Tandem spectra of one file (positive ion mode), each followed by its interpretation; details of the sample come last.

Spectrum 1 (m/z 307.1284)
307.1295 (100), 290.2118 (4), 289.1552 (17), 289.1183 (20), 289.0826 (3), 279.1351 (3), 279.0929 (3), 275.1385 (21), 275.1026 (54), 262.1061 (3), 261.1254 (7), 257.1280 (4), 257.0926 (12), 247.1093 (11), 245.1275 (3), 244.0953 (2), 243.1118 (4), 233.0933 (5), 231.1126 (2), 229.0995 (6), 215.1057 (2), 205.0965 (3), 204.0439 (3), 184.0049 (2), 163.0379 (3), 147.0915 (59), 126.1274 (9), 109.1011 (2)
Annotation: Ion formula probably C15H19N2O5+. (p = 0.58). Elutes at 236 s.
Peak formulas, by exact mass: 147.0915 = C9H11N2+; 163.0379 = C9H7O3+; 205.0965 = C11H13N2O2+; 231.1126 = C13H15N2O2+; 243.1118 = C14H15N2O2+; 245.1275 = C14H17N2O2+; 257.0926 = C14H13N2O3+; 275.1026 = C14H15N2O4+; 289.1183 = C15H17N2O4+; 307.1295 = C15H19N2O5+ (precursor)

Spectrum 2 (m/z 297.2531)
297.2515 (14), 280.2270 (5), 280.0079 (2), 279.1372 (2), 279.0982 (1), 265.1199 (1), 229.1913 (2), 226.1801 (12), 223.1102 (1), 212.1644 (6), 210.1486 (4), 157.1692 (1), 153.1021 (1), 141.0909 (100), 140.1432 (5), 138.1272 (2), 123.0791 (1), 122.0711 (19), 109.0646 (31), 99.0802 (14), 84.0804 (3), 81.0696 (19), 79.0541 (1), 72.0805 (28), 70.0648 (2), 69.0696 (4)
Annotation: Ion formula C17H33N2O2+; adduct and structure open. (p = 0.97). Elutes at 252 s.
Peak formulas, by exact mass: 72.0805 = C4H10N+; 81.0696 = C6H9+; 99.0802 = C6H11O+; 109.0646 = C7H9O+; 140.1432 = C9H18N+; 141.0909 = C8H13O2+; 212.1644 = C12H22NO2+; 226.1801 = C13H24NO2+; 280.2270 = C17H30NO2+; 297.2515 = C17H33N2O2+ (precursor)

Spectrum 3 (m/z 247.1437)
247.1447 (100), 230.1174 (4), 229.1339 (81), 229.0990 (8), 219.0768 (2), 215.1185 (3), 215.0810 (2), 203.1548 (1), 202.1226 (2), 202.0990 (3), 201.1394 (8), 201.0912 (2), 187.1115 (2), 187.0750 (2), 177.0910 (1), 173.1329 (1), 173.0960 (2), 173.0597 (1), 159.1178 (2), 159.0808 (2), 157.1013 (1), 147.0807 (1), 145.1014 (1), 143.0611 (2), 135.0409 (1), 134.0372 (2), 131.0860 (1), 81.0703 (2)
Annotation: Ion formula C14H19N2O2+; adduct and structure open. (p = 0.99). Elutes at 253 s.
Peak formulas, by exact mass: 201.1394 = C13H17N2+; 229.1339 = C14H17N2O+; 230.1174 = C14H16NO2+; 247.1447 = C14H19N2O2+ (precursor)

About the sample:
Source given for the study: environmental samples
Mass spectrometer: Q Exactive
Preparation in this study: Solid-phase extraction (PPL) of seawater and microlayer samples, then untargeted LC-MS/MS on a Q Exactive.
Sample: material: total organic matter; setting: seaspray mesocosm; extract: solid-phase extraction (PPL)
Data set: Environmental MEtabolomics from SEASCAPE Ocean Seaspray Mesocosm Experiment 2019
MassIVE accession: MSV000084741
